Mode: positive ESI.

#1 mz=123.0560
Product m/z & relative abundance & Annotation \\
78.0339 & 9 & C5H4N+ (loss of CH3NO) \\
79.0516 & 2 &  \\
80.0495 & 52 & C5H6N+ (loss of HNCO) \\
80.0914 & 2 &  \\
81.0515 & 2 &  \\
95.0582 & 2 &  \\
96.0433 & 11 & C5H6NO+ (loss of HCN) \\
106.0281 & 2 & C6H4NO+ (loss of NH3) \\
116.9708 & 1 &  \\
123.0549 & 100 & precursor \\
Annotation: The ion is C6H7N2O+. Eluted at 5.4 min.

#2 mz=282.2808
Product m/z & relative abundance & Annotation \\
79.0548 & 60 & C6H7+ \\
81.0693 & 51 & C6H9+ \\
82.0717 & 9 &  \\
83.0501 & 19 & C5H7O+ \\
83.0853 & 86 & C6H11+ \\
84.0807 & 11 & C5H10N+ \\
86.0609 & 30 & C4H8NO+ \\
86.0977 & 10 & C5H12N+ \\
88.0759 & 47 & C4H10NO+ \\
91.0552 & 10 & C7H7+ \\
93.0704 & 38 & C7H9+ \\
95.0864 & 42 & C7H11+ \\
97.0647 & 17 & C6H9O+ \\
97.1017 & 16 & C7H13+ \\
100.0745 & 14 &  \\
100.1133 & 9 & C6H14N+ \\
102.0918 & 22 & C5H12NO+ \\
105.0696 & 11 & C8H9+ \\
107.0862 & 18 & C8H11+ \\
109.1016 & 8 & C8H13+ \\
110.0698 & 8 &  \\
111.0813 & 23 & C7H11O+ \\
116.1075 & 10 & C6H14NO+ \\
121.0994 & 22 &  \\
123.1179 & 7 & C9H15+ \\
128.1095 & 9 &  \\
135.1183 & 14 &  \\
139.1159 & 9 &  \\
149.1319 & 13 & C11H17+ \\
191.1803 & 7 &  \\
200.1995 & 6 &  \\
240.2375 & 7 &  \\
240.2671 & 11 & C16H34N+ (loss of C2H2O) \\
247.2406 & 22 & C18H31+ (loss of H2O + NH3) \\
265.2533 & 15 & C18H33O+ (loss of NH3) \\
282.2795 & 100 & precursor \\
Annotation: The ion is C18H36NO+. Eluted at 5.1 min.

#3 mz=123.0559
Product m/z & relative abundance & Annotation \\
78.0330 & 17 & C5H4N+ (loss of CH3NO) \\
80.0255 & 3 &  \\
80.0495 & 61 & C5H6N+ (loss of HNCO) \\
81.0527 & 3 &  \\
83.0608 & 2 &  \\
96.0448 & 18 & C5H6NO+ (loss of HCN) \\
97.0488 & 4 &  \\
105.0456 & 2 &  \\
105.0698 & 3 &  \\
106.0289 & 8 & C6H4NO+ (loss of NH3) \\
107.0615 & 3 &  \\
116.9725 & 4 &  \\
123.0559 & 100 & precursor \\
Annotation: The ion is C6H7N2O+. Eluted at 5.5 min.

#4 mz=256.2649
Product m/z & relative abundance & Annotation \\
83.0831 & 6 &  \\
84.0826 & 4 &  \\
88.0750 & 11 & C4H10NO+ \\
95.0850 & 4 & C7H11+ \\
100.0759 & 4 & C5H10NO+ \\
102.0907 & 16 & C5H12NO+ \\
112.9776 & 4 &  \\
116.1077 & 10 & C6H14NO+ \\
123.1081 & 7 &  \\
180.0741 & 8 &  \\
199.0962 & 6 &  \\
223.8674 & 3 &  \\
231.8517 & 3 &  \\
237.2180 & 5 &  \\
256.2622 & 100 & precursor \\
Annotation: Likely formula C16H33NO ([M+H]+, ion C16H34NO+). Eluted at 5.2 min.

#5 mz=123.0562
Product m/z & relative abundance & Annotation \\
78.0348 & 14 & C5H4N+ (loss of CH3NO) \\
80.0494 & 80 & C5H6N+ (loss of HNCO) \\
81.0528 & 6 &  \\
81.1149 & 1 &  \\
96.0440 & 18 & C5H6NO+ (loss of HCN) \\
106.0308 & 7 &  \\
108.9478 & 1 &  \\
123.0555 & 100 & precursor \\
Annotation: Nicotinamide, NC(=O)c1cccnc1; C6H6N2O, [M+H]+. No standard was run. Eluted at 6.7 min.
Structure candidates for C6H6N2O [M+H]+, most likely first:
Nicotinamide, NC(=O)c1cccnc1 (0.90)
other (0.10)

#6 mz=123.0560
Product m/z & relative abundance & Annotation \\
78.0338 & 17 & C5H4N+ (loss of CH3NO) \\
79.0425 & 2 &  \\
80.0503 & 60 & C5H6N+ (loss of HNCO) \\
81.0513 & 1 &  \\
83.0595 & 2 &  \\
94.0529 & 3 &  \\
96.0442 & 16 & C5H6NO+ (loss of HCN) \\
98.9518 & 3 &  \\
105.0464 & 3 &  \\
106.0280 & 4 & C6H4NO+ (loss of NH3) \\
107.0651 & 2 &  \\
123.0564 & 100 & precursor \\
Annotation: Nicotinamide, NC(=O)c1cccnc1; C6H6N2O, [M+H]+. No standard was run. Likely class: Pyridines and derivatives. Eluted at 6.9 min.
Structure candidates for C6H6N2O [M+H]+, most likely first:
Nicotinamide, NC(=O)c1cccnc1 (0.90)
other (0.10)

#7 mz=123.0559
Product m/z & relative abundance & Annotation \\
78.0354 & 10 &  \\
80.0498 & 85 & C5H6N+ (loss of HNCO) \\
83.0633 & 2 &  \\
96.0421 & 13 &  \\
105.0442 & 3 &  \\
106.0287 & 2 &  \\
123.0553 & 100 & precursor \\
Annotation: Nicotinamide, NC(=O)c1cccnc1; C6H6N2O, [M+H]+. No standard was run. Eluted at 6.3 min.
Structure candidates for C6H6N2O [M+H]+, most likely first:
Nicotinamide, NC(=O)c1cccnc1 (0.90)
other (0.10)

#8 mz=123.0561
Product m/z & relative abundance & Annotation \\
78.0356 & 6 &  \\
79.0447 & 2 &  \\
80.0495 & 57 & C5H6N+ (loss of HNCO) \\
81.0538 & 2 &  \\
83.0473 & 1 &  \\
95.0594 & 2 &  \\
96.0437 & 15 & C5H6NO+ (loss of HCN) \\
97.0463 & 2 &  \\
106.0271 & 5 &  \\
123.0552 & 100 & precursor \\
Annotation: Nicotinamide, NC(=O)c1cccnc1; C6H6N2O, [M+H]+. No standard was run. Eluted at 5.4 min.
Structure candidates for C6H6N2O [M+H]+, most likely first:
Nicotinamide, NC(=O)c1cccnc1 (0.90)
other (0.10)

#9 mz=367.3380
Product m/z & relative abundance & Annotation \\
79.0537 & 64 & C6H7+ \\
81.0702 & 64 & C6H9+ \\
83.0873 & 16 &  \\
91.0538 & 100 & C7H7+ \\
93.0707 & 44 & C7H9+ \\
94.0724 & 17 &  \\
95.0844 & 75 & C7H11+ \\
103.0551 & 16 & C8H7+ \\
105.0477 & 13 &  \\
105.0709 & 62 & C8H9+ \\
106.0729 & 13 &  \\
107.0861 & 14 & C8H11+ \\
109.0998 & 29 &  \\
110.1048 & 13 &  \\
115.0540 & 17 & C9H7+ \\
118.0734 & 16 &  \\
119.0862 & 38 & C9H11+ \\
121.0986 & 16 &  \\
122.0999 & 15 &  \\
129.0706 & 21 & C10H9+ \\
129.9843 & 14 &  \\
130.0793 & 33 &  \\
131.0840 & 34 &  \\
133.1014 & 67 & C10H13+ \\
135.1165 & 23 & C10H15+ \\
142.8831 & 12 &  \\
143.0860 & 38 & C11H11+ \\
145.0995 & 57 &  \\
149.1285 & 19 &  \\
157.0988 & 17 &  \\
159.1167 & 75 & C12H15+ \\
174.1351 & 12 &  \\
187.0976 & 13 &  \\
187.1478 & 19 & C14H19+ \\
199.1477 & 43 & C15H19+ \\
201.1682 & 17 &  \\
Annotation: The ion is C27H43+. Likely class: Steroids and steroid derivatives. Eluted at 5.2 min.

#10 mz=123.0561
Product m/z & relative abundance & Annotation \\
78.0346 & 10 & C5H4N+ (loss of CH3NO) \\
80.0223 & 2 &  \\
80.0498 & 61 & C5H6N+ (loss of HNCO) \\
84.0823 & 2 &  \\
95.0606 & 4 & C5H7N2+ (loss of CO) \\
96.0459 & 12 &  \\
106.0193 & 2 &  \\
107.0700 & 1 &  \\
111.9122 & 3 &  \\
116.9665 & 2 &  \\
123.0556 & 100 & precursor \\
Annotation: [M+H]+ of C6H6N2O: Nicotinamide, NC(=O)c1cccnc1, or an isomer much like it. Eluted at 6.2 min.
Structure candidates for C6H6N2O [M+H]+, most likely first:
Nicotinamide, NC(=O)c1cccnc1 (0.48)
other (0.52)

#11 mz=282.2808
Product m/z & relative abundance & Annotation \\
79.0544 & 60 & C6H7+ \\
81.0699 & 96 & C6H9+ \\
83.0495 & 16 &  \\
83.0858 & 100 & C6H11+ \\
84.0825 & 14 &  \\
85.1034 & 17 &  \\
86.0600 & 19 & C4H8NO+ \\
86.0959 & 22 &  \\
88.0753 & 11 &  \\
91.0552 & 18 &  \\
93.0691 & 28 & C7H9+ \\
95.0853 & 80 & C7H11+ \\
97.0646 & 46 &  \\
97.1026 & 23 &  \\
100.0763 & 25 & C5H10NO+ \\
100.1116 & 16 &  \\
105.0453 & 15 &  \\
107.0856 & 23 & C8H11+ \\
109.1015 & 13 & C8H13+ \\
111.0820 & 12 &  \\
114.0889 & 15 &  \\
121.1015 & 40 & C9H13+ \\
123.1129 & 16 &  \\
125.1005 & 11 &  \\
128.1073 & 10 & C7H14NO+ \\
135.1169 & 27 & C10H15+ \\
139.1127 & 13 & C9H15O+ \\
149.1340 & 23 &  \\
153.1265 & 12 & C10H17O+ \\
163.1523 & 10 &  \\
165.1639 & 10 & C12H21+ \\
209.1935 & 15 &  \\
240.2670 & 30 & C16H34N+ (loss of C2H2O) \\
247.2389 & 14 &  \\
265.2589 & 23 &  \\
282.2799 & 79 & precursor \\
Annotation: C18H35NO, [M+H]+: FA 18:1 amide or an isomer (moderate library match). The chain is known only by its carbons and double bonds. Eluted at 5.1 min.

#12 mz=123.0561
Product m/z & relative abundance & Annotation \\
78.0343 & 21 & C5H4N+ (loss of CH3NO) \\
80.0497 & 56 & C5H6N+ (loss of HNCO) \\
81.0512 & 4 &  \\
83.0566 & 3 &  \\
95.0591 & 3 &  \\
96.0439 & 17 & C5H6NO+ (loss of HCN) \\
105.0500 & 5 &  \\
123.0557 & 100 & precursor \\
Annotation: Nicotinamide, NC(=O)c1cccnc1; C6H6N2O, [M+H]+. No standard was run. Eluted at 7.2 min.
Structure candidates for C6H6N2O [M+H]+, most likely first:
Nicotinamide, NC(=O)c1cccnc1 (0.90)
other (0.10)

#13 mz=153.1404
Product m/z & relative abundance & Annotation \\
84.0812 & 11 & C5H10N+ (loss of C4H7N) \\
95.0583 & 8 &  \\
96.0817 & 20 & C6H10N+ (loss of C3H7N) \\
98.0835 & 12 &  \\
123.0965 & 10 &  \\
125.1091 & 16 &  \\
153.1392 & 100 & precursor \\
Annotation: The ion is C9H17N2+. Eluted at 7.3 min.

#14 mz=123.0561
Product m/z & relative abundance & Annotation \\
78.0338 & 6 & C5H4N+ (loss of CH3NO) \\
80.0492 & 66 & C5H6N+ (loss of HNCO) \\
80.9233 & 2 &  \\
81.0537 & 6 &  \\
83.0564 & 4 &  \\
90.9477 & 2 &  \\
95.0620 & 2 &  \\
95.1228 & 2 &  \\
96.0444 & 19 & C5H6NO+ (loss of HCN) \\
98.9428 & 2 &  \\
105.0442 & 1 &  \\
106.0199 & 4 &  \\
108.9399 & 2 &  \\
119.9599 & 2 &  \\
123.0549 & 100 & precursor \\
Annotation: Nicotinamide, C6H6N2O, [M+H]+, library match (level 2). SMILES NC(=O)c1cccnc1 The isomer Isonicotinamide (NC(=O)c1ccncc1) fits about as well. Eluted at 5.6 min.

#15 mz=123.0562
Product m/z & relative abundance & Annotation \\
78.0344 & 10 & C5H4N+ (loss of CH3NO) \\
80.0494 & 68 & C5H6N+ (loss of HNCO) \\
81.0515 & 2 &  \\
83.0615 & 2 &  \\
84.0430 & 2 &  \\
96.0437 & 20 & C5H6NO+ (loss of HCN) \\
106.0302 & 2 &  \\
121.0425 & 2 &  \\
123.0562 & 100 & precursor \\
Annotation: Nicotinamide, NC(=O)c1cccnc1; C6H6N2O, [M+H]+. No standard was run. Eluted at 6.6 min.
Structure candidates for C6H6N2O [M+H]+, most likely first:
Nicotinamide, NC(=O)c1cccnc1 (0.90)
other (0.10)

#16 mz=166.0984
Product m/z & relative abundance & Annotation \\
81.0706 & 4 &  \\
83.0602 & 16 & C4H7N2+ (loss of C4H5NO) \\
95.0595 & 5 & C5H7N2+ (loss of C3H5NO) \\
96.9216 & 5 &  \\
107.0587 & 10 &  \\
109.0509 & 5 &  \\
120.0797 & 9 &  \\
121.0804 & 3 &  \\
124.0190 & 6 &  \\
124.0877 & 100 & C6H10N3+ (loss of C2H2O) \\
125.0700 & 10 & C6H9N2O+ (loss of C2H3N) \\
148.0883 & 3 &  \\
Annotation: Likely formula C8H11N3O ([M+H]+, ion C8H12N3O+). Eluted at 7.2 min.

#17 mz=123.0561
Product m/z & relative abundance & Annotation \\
78.0342 & 27 & C5H4N+ (loss of CH3NO) \\
80.0503 & 100 & C5H6N+ (loss of HNCO) \\
81.0540 & 3 &  \\
96.0443 & 23 & C5H6NO+ (loss of HCN) \\
98.9838 & 2 &  \\
105.0466 & 1 &  \\
106.0289 & 4 & C6H4NO+ (loss of NH3) \\
107.0272 & 2 &  \\
116.9712 & 1 &  \\
121.0360 & 2 &  \\
123.0559 & 97 & precursor \\
Annotation: Nicotinamide, NC(=O)c1cccnc1; C6H6N2O, [M+H]+. No standard was run. Eluted at 4.9 min.
Structure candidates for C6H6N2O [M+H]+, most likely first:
Nicotinamide, NC(=O)c1cccnc1 (0.91)
other (0.09)

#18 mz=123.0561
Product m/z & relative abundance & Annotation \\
78.0336 & 11 & C5H4N+ (loss of CH3NO) \\
80.0499 & 100 & C5H6N+ (loss of HNCO) \\
81.0516 & 3 &  \\
83.0580 & 2 &  \\
95.0626 & 1 &  \\
96.0447 & 21 & C5H6NO+ (loss of HCN) \\
106.0302 & 11 &  \\
111.0341 & 3 &  \\
123.0551 & 93 & precursor \\
Annotation: Nicotinamide, NC(=O)c1cccnc1; C6H6N2O, [M+H]+. No standard was run. Eluted at 6.4 min.
Structure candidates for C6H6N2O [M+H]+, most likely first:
Nicotinamide, NC(=O)c1cccnc1 (0.91)
other (0.09)

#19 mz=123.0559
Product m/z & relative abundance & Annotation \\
78.0338 & 15 & C5H4N+ (loss of CH3NO) \\
79.0367 & 2 &  \\
80.0492 & 58 & C5H6N+ (loss of HNCO) \\
81.0437 & 2 &  \\
81.0533 & 2 &  \\
96.0462 & 9 &  \\
105.0460 & 3 & C6H5N2+ (loss of H2O) \\
105.9514 & 2 &  \\
106.0287 & 2 &  \\
123.0556 & 100 & precursor \\
Annotation: The ion is C6H7N2O+. Eluted at 5.4 min.

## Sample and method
Sample origin: Mus musculus
Acquired on: maXis
Study design: Mice were infected with Leishmania major in the footpad, and infected and uninfected footpad tissue was collected to profile host metabolite changes in cutaneous leishmaniasis. Tissue was extracted with aqueous and organic solvents and analysed by untargeted LC-MS/MS.
Material: footpad tissue
Title: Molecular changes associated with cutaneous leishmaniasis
Keywords: Leishmania major, cutaneous leishmaniasis, footpads, cell culture, parasite
Accession: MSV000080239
